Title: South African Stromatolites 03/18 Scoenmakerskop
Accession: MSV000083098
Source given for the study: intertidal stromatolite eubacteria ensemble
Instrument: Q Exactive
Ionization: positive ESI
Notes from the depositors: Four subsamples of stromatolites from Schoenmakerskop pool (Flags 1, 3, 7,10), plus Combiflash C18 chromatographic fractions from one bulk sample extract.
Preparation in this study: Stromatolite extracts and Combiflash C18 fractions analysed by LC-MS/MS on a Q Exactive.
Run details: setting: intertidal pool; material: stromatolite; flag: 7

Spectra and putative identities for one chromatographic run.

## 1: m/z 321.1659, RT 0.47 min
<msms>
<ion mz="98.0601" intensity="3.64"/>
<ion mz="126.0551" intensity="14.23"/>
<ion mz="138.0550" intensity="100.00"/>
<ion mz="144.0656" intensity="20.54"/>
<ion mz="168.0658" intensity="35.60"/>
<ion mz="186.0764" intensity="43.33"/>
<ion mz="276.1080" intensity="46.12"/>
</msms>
The ion is C13H25N2O7+. Class: Organooxygen compounds. Estimated probability 1.00.

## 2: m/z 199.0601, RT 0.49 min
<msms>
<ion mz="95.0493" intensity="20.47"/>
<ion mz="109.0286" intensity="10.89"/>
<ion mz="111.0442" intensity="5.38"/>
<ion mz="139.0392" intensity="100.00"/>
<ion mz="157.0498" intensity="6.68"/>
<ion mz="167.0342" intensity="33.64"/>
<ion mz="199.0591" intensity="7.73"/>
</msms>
Assigned ions: 167.0342 C8H7O4+, 139.0392 C7H7O3+, 95.0493 C6H7O+. The ion is C9H11O5+. Estimated probability 1.00.

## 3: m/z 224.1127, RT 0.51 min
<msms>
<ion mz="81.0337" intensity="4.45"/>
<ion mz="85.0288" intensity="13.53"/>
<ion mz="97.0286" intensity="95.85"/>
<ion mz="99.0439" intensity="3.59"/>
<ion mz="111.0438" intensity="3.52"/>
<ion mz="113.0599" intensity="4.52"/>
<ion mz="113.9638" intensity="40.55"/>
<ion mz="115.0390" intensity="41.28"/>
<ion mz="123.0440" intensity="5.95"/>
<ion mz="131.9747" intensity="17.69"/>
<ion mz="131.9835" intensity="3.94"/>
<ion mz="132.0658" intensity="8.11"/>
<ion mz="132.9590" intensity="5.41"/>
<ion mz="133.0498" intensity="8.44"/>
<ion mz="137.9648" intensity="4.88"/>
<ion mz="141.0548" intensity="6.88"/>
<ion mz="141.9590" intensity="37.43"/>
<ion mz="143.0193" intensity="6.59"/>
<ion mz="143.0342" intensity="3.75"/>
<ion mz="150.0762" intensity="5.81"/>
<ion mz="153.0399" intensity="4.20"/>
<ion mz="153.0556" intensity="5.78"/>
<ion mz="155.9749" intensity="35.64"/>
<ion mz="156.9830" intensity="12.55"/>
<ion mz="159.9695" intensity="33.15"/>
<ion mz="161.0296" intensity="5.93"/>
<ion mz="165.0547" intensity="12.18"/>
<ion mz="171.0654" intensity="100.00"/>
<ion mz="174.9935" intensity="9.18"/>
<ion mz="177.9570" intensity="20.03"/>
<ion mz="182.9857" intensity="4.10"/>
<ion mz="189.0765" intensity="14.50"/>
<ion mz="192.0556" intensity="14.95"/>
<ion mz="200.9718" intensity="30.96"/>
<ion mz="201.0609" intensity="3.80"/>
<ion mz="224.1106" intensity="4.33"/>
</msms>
Fragment formulas: 189.0765 C8H13O5+, 171.0654 C8H11O4+, 115.0390 C5H7O3+, 97.0286 C5H5O2+. Ion C8H18NO6+, likely [M+NH4]+ of C8H14O6; structure open. Estimated probability 0.98.

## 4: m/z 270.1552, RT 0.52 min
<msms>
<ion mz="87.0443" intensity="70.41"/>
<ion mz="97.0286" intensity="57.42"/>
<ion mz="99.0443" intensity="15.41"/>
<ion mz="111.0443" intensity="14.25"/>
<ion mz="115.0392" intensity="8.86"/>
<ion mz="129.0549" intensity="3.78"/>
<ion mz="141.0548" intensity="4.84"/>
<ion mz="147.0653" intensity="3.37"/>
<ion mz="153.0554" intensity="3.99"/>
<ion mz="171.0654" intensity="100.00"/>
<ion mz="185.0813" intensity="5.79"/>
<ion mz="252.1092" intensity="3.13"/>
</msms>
Main product ions: 171.0654 C8H11O4+, 99.0443 C5H7O2+, 97.0286 C5H5O2+, 87.0443 C4H7O2+. Ion C10H24NO7+, likely [M+NH4]+ of C10H20O7; structure open. Estimated probability 0.90.

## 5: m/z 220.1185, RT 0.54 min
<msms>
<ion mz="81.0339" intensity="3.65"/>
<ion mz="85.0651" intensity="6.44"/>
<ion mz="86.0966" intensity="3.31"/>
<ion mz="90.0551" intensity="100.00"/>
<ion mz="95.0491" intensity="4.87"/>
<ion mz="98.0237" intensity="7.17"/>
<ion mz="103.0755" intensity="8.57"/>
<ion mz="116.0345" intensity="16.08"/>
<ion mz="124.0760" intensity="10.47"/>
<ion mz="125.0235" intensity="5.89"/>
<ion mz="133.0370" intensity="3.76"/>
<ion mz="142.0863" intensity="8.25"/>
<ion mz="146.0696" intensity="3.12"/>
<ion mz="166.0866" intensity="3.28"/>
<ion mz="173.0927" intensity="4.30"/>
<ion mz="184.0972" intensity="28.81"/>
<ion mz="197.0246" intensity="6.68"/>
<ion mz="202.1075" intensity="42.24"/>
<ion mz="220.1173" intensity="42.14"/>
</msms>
The precursor loses H2O (water) to 202.1075, H4O2 (two waters) to 184.0972. Level 2: pantothenic acid | C9H17NO5 | [M+H]+ | CC(C)(CO)C(O)C(=O)NCCC(=O)O

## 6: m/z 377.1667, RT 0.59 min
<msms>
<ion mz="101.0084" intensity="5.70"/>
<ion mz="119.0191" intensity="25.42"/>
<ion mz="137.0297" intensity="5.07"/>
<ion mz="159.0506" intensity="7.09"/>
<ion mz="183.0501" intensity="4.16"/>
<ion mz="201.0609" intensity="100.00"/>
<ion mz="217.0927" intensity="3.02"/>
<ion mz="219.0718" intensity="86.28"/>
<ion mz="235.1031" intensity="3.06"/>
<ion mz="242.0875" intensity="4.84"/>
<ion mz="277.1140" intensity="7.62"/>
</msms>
No confident match or formula.

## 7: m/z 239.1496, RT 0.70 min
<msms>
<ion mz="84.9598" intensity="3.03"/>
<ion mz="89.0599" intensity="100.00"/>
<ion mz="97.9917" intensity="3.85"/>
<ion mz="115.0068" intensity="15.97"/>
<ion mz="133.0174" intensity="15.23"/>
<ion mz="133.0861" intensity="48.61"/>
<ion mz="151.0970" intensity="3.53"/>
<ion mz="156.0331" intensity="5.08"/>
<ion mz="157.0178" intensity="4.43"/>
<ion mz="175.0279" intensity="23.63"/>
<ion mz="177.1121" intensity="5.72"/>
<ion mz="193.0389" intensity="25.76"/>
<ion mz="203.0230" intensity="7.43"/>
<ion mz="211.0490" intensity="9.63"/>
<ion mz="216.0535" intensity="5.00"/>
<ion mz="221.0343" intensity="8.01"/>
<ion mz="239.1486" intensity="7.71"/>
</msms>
Peaks explained: 177.1121 C8H17O4+, 133.0861 C6H13O3+, 89.0599 C4H9O2+. The ion is C10H23O6+. May be an in-source fragment. Estimated probability 0.96.

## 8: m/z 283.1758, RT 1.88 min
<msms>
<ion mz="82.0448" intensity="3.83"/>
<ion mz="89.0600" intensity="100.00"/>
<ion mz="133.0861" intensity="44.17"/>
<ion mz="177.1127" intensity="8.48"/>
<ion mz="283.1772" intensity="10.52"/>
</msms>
Main product ions: 133.0861 C6H13O3+, 89.0600 C4H9O2+. [M+H]+ of C12H26O7: Hexaethylene glycol, OCCOCCOCCOCCOCCOCCO, or an isomer much like it. Estimated probability 0.94.
Ranked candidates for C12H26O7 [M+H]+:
- Hexaethylene glycol, OCCOCCOCCOCCOCCOCCO 47%
- something else 53%
